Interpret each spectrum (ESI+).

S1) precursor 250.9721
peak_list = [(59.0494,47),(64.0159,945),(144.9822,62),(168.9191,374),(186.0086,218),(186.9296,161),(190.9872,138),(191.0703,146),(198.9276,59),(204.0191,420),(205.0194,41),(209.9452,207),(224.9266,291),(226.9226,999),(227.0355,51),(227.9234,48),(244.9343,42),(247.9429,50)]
Unassigned. Elutes at 747 s.

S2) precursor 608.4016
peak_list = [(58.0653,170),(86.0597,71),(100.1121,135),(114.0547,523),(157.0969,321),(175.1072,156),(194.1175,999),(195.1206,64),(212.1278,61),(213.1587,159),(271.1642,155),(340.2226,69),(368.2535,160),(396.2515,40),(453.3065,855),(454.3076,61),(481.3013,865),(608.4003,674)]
Ion C31H54N5O7+, likely [M+H]+ of C31H53N5O7; structure open. Likely class: Peptidomimetics. Estimated probability 0.99. Elutes at 749 s.
Assigned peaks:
- 58.0653 C3H8N+
- 86.0597 C4H8NO+
- 100.1121 C6H14N+
- 114.0547 C5H8NO2+
- 157.0969 C7H13N2O2+
- 175.1072 C7H15N2O3+
- 194.1175 C11H16NO2+
- 212.1278 C11H18NO3+
- 213.1587 C11H21N2O2+
- 271.1642 C13H23N2O4+
- 340.2226 C17H30N3O4+
- 368.2535 C19H34N3O4+
- 453.3065 C23H41N4O5+
- 481.3013 C24H41N4O6+
- 608.4003 precursor
Ranked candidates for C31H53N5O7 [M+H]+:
- CCC(C)C1NC(=O)C2CCCN2C(=O)C(C(C)CC)OC(=O)CCNC(=O)C(C)N(C)C(=O)C(C(C)CC)N(C)C1=O, p=7%
- CCC(C)C1N=C(O)C2CCCN2C(=O)C(CC(C)C)OC(=O)CCN=C(O)C(C)N(C)C(=O)C(C(C)CC)N(C)C1=O, p=6%
- other, p=87%

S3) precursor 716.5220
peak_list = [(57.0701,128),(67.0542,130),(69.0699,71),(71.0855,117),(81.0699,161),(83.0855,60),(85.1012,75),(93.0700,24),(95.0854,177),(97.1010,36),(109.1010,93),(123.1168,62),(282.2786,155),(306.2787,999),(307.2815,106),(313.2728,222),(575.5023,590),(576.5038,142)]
PE 34:2, C39H74NO8P, [M+H]+; phosphatidylethanolamine by its class-specific fragments. Elutes at 730 s.
Assigned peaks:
- 57.0701 C4H9+
- 67.0542 C5H7+
- 69.0699 C5H9+
- 71.0855 C5H11+
- 81.0699 C6H9+
- 83.0855 C6H11+
- 85.1012 C6H13+
- 95.0854 C7H11+
- 109.1010 C8H13+
- 123.1168 C9H15+
- 282.2786 C18H36NO+
- 306.2787 C20H36NO+
- 313.2728 C19H37O3+
- 575.5023 C37H67O4+

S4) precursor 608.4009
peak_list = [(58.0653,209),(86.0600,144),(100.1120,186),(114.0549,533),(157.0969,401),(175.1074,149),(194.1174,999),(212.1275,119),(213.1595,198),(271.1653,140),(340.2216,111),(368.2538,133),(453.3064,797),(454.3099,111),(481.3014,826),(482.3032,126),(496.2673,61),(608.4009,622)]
Ion C31H54N5O7+, likely [M+H]+ of C31H53N5O7; structure open. Estimated probability 1.00. Elutes at 722 s.
Assigned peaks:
- 58.0653 C3H8N+
- 86.0600 C4H8NO+
- 100.1120 C6H14N+
- 114.0549 C5H8NO2+
- 157.0969 C7H13N2O2+
- 175.1074 C7H15N2O3+
- 194.1174 C11H16NO2+
- 212.1275 C11H18NO3+
- 213.1595 C11H21N2O2+
- 271.1653 C13H23N2O4+
- 340.2216 C17H30N3O4+
- 368.2538 C19H34N3O4+
- 453.3064 C23H41N4O5+
- 481.3014 C24H41N4O6+
- 608.4009 precursor
Ranked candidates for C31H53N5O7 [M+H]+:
- CCC(C)C1NC(=O)C2CCCN2C(=O)C(C(C)CC)OC(=O)CCNC(=O)C(C)N(C)C(=O)C(C(C)CC)N(C)C1=O, p=7%
- CCC(C)C1N=C(O)C2CCCN2C(=O)C(CC(C)C)OC(=O)CCN=C(O)C(C)N(C)C(=O)C(C(C)CC)N(C)C1=O, p=6%
- other, p=87%

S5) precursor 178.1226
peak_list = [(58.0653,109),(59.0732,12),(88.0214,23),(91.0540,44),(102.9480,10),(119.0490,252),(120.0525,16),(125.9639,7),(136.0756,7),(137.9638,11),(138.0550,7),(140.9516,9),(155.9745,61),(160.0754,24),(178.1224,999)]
The ion is C11H16NO+. Estimated probability 1.00. Elutes at 724 s.
Assigned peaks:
- 58.0653 C3H8N+
- 91.0540 C7H7+ (loss of C4H9NO)
- 119.0490 C8H7O+ (loss of C3H9N)
- 178.1224 precursor
Ranked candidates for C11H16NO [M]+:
- (3-formylphenyl)methyl-trimethylazanium, C[N+](C)(C)Cc1cccc(C=O)c1, p=20%
- (2-formylphenyl)methyl-trimethylazanium, C[N+](C)(C)Cc1ccccc1C=O, p=20%
- trimethyl(phenacyl)azanium, C[N+](C)(C)CC(=O)c1ccccc1, p=16%
- (4-formylphenyl)methyl-trimethylazanium, C[N+](C)(C)Cc1ccc(C=O)cc1, p=4%
- other, p=40%

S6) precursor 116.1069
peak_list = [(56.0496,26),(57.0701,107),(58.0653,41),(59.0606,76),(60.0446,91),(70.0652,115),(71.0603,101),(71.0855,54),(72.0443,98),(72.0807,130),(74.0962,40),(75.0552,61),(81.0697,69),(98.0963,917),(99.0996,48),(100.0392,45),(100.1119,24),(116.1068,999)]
The ion is C6H14NO+. Estimated probability 1.00. Elutes at 718 s.
Assigned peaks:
- 57.0701 C4H9+ (loss of C2H5NO)
- 58.0653 C3H8N+ (loss of C3H6O)
- 60.0446 C2H6NO+ (loss of C4H8)
- 70.0652 C4H8N+ (loss of C2H6O)
- 71.0855 C5H11+ (loss of CH3NO)
- 72.0443 C3H6NO+ (loss of C3H8)
- 72.0807 C4H10N+ (loss of C2H4O)
- 74.0962 C4H12N+ (loss of C2H2O)
- 81.0697 C6H9+ (loss of H2O + NH3)
- 98.0963 C6H12N+ (loss of H2O)
- 116.1068 precursor

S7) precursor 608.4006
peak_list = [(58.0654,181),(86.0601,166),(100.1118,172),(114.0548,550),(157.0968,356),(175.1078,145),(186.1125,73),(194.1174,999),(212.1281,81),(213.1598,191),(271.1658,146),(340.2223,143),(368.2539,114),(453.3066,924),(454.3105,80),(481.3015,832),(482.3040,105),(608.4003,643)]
Ion C31H54N5O7+, likely [M+H]+ of C31H53N5O7; structure open. Estimated probability 1.00. Elutes at 734 s.
Assigned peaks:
- 58.0654 C3H8N+
- 86.0601 C4H8NO+
- 100.1118 C6H14N+
- 114.0548 C5H8NO2+
- 157.0968 C7H13N2O2+
- 175.1078 C7H15N2O3+
- 186.1125 C9H16NO3+
- 194.1174 C11H16NO2+
- 212.1281 C11H18NO3+
- 213.1598 C11H21N2O2+
- 271.1658 C13H23N2O4+
- 340.2223 C17H30N3O4+
- 368.2539 C19H34N3O4+
- 453.3066 C23H41N4O5+
- 481.3015 C24H41N4O6+
- 608.4003 precursor
Ranked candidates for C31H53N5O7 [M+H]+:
- CCC(C)C1NC(=O)C2CCCN2C(=O)C(C(C)CC)OC(=O)CCNC(=O)C(C)N(C)C(=O)C(C(C)CC)N(C)C1=O, p=7%
- CCC(C)C1N=C(O)C2CCCN2C(=O)C(CC(C)C)OC(=O)CCN=C(O)C(C)N(C)C(=O)C(C(C)CC)N(C)C1=O, p=6%
- other, p=87%

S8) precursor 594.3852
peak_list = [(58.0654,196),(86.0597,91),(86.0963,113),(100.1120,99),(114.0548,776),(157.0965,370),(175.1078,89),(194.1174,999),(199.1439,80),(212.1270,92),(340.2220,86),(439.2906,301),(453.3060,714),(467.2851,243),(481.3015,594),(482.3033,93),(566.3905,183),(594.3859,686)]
Ion C30H52N5O7+, likely [M+H]+ of C30H51N5O7; structure open. Estimated probability 0.99. Elutes at 729 s.
Assigned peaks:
- 58.0654 C3H8N+
- 86.0597 C4H8NO+
- 86.0963 C5H12N+
- 100.1120 C6H14N+
- 114.0548 C5H8NO2+
- 157.0965 C7H13N2O2+
- 175.1078 C7H15N2O3+
- 194.1174 C11H16NO2+
- 199.1439 C10H19N2O2+
- 212.1270 C11H18NO3+
- 340.2220 C17H30N3O4+
- 439.2906 C22H39N4O5+
- 453.3060 C23H41N4O5+
- 467.2851 C23H39N4O6+
- 481.3015 C24H41N4O6+
- 566.3905 C29H52N5O6+ (loss of CO)
- 594.3859 precursor
Ranked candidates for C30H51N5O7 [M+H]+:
- Destruxin B, CCC(C)C1N=C(O)C2CCCN2C(=O)C(CC(C)C)OC(=O)CCN=C(O)C(C)N(C)C(=O)C(C(C)C)N(C)C1=O, p=30%
- Bursaphelocide-B, CCC(C)C1N=C(O)C2CCCN2C(=O)C(C(C)CC)OC(=O)CCN=C(O)C(C)N(C)C(=O)C(C(C)C)N(C)C1=O, p=5%
- CCC(C)C1OC(=O)CCNC(=O)C(C)N(C)C(=O)C(C(C)C)N(C)C(=O)C(CC(C)C)NC(=O)C2CCCN2C1=O, p=3%
- other, p=62%

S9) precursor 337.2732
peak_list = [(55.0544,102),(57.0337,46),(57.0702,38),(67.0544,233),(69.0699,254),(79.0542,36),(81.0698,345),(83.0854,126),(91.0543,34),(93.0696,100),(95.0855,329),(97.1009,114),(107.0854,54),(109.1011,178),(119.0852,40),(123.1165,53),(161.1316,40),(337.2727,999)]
The ion is C21H37O3+. Estimated probability 1.00. Elutes at 720 s.
Assigned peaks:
- 55.0544 C4H7+
- 57.0337 C3H5O+
- 57.0702 C4H9+
- 67.0544 C5H7+
- 69.0699 C5H9+
- 79.0542 C6H7+
- 81.0698 C6H9+
- 83.0854 C6H11+
- 91.0543 C7H7+
- 93.0696 C7H9+
- 95.0855 C7H11+
- 97.1009 C7H13+
- 107.0854 C8H11+
- 109.1011 C8H13+
- 119.0852 C9H11+
- 123.1165 C9H15+
- 161.1316 C12H17+
- 337.2727 precursor

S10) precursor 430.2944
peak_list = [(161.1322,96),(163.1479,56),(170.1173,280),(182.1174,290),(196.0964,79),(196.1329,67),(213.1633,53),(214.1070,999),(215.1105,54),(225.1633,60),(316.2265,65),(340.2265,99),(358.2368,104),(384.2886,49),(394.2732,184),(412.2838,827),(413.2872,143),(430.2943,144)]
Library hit: C1(C)CC(C)CC2C=CC(C3(C)OC3C)C(C(=O)c3c(O)c(C(C)CC)n(C)c3O)C12; C26H39NO4; [M+H]+. Elutes at 723 s.
Assigned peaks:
- 161.1322 C12H17+
- 163.1479 C12H19+
- 170.1173 C9H16NO2+ from *c1c(O)c(C(C)CC)n(C)c1O
- 182.1174 C10H16NO2+
- 196.0964 C10H14NO3+ from *C(=O)c1c(O)c(C(C)CC)n(C)c1O
- 196.1329 C11H18NO2+
- 213.1633 C16H21+
- 214.1070 C10H16NO4+
- 225.1633 C17H21+
- 316.2265 C20H30NO2+
- 340.2265 C22H30NO2+ (loss of C4H10O2)
- 358.2368 C22H32NO3+ from *C1C=CC2CC(C)CC(C)C2C1C(=O)c1c(O)c(C(C)CC)n(C)c1O
- 384.2886 C25H38NO2+ (loss of CH2O2)
- 394.2732 C26H36NO2+ (loss of 2 H2O)
- 412.2838 C26H38NO3+ (loss of H2O)
- 430.2943 precursor

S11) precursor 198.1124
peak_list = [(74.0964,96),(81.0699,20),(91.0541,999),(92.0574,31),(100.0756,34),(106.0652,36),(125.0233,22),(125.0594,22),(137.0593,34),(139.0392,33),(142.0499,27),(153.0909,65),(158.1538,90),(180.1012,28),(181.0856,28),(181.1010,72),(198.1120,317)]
The ion is C10H16NO3+. Estimated probability 1.00. Elutes at 718 s.
Assigned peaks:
- 74.0964 C4H12N+
- 91.0541 C7H7+
- 153.0909 C9H13O2+ (loss of CH3NO)
- 198.1120 precursor

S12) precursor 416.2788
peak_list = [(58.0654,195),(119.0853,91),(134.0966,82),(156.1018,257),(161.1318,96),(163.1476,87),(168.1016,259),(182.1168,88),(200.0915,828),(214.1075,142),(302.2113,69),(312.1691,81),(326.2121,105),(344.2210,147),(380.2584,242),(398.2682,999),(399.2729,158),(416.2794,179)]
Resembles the [M+H]+ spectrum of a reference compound (CCC(C)c1c(O)c(C(=O)C2C3C(C)CC(C)CC3C=CC2C2(C)OC2C)c(O)n1C, m/z 430.2952); the precursor differs by -CH2. That gives C25H37NO4 ([M+H]+). The link is tentative. Elutes at 720 s.
Assigned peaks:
- 119.0853 C9H11+
- 156.1018 C8H14NO2+
- 161.1318 C12H17+
- 163.1476 C12H19+
- 168.1016 C9H14NO2+
- 182.1168 C10H16NO2+
- 200.0915 C9H14NO4+
- 214.1075 C10H16NO4+
- 302.2113 C19H28NO2+
- 326.2121 C21H28NO2+ (loss of C4H10O2)
- 344.2210 C21H30NO3+ (loss of C4H8O)
- 380.2584 C25H34NO2+ (loss of 2 H2O)
- 398.2682 C25H36NO3+ (loss of H2O)
- 416.2794 precursor

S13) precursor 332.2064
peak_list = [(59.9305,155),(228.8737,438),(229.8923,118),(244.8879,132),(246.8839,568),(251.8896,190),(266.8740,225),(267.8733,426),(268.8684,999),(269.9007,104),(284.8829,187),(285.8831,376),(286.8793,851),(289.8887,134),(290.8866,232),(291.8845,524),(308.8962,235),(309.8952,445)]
No confident match or formula. Elutes at 739 s.

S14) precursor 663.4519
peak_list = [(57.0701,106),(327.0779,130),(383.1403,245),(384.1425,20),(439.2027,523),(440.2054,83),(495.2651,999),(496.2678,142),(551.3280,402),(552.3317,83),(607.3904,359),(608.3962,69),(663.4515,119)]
Tris(2,4-di-tert-butylphenyl)phosphate, C42H63O4P, [M+H]+, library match (level 2). SMILES CC(C)(C)c1ccc(OP(=O)(Oc2ccc(C(C)(C)C)cc2C(C)(C)C)Oc2ccc(C(C)(C)C)cc2C(C)(C)C)c(C(C)(C)C)c1. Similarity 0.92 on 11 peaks. Elutes at 729 s.
Assigned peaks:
- 327.0779 C18H16O4P+
- 383.1403 C22H24O4P+
- 439.2027 C26H32O4P+
- 495.2651 C30H40O4P+
- 551.3280 C34H48O4P+
- 607.3904 C38H56O4P+ (loss of C4H8)
- 663.4515 precursor

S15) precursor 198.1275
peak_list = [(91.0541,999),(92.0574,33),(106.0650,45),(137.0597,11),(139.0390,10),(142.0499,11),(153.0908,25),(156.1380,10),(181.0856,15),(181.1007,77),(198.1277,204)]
The ion is C14H16N+. Estimated probability 1.00. Elutes at 723 s.
Assigned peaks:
- 91.0541 C7H7+
- 106.0650 C7H8N+ (loss of C7H8)
- 181.1007 C14H13+ (loss of NH3)
- 198.1277 precursor

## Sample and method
Acquired on: Q Exactive
Study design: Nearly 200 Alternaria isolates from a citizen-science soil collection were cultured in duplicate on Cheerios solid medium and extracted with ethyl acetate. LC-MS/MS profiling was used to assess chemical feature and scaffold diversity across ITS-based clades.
Run type: blank
Method: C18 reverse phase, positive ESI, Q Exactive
Project: Chemical and Genetic Fungal Diversity
Accession: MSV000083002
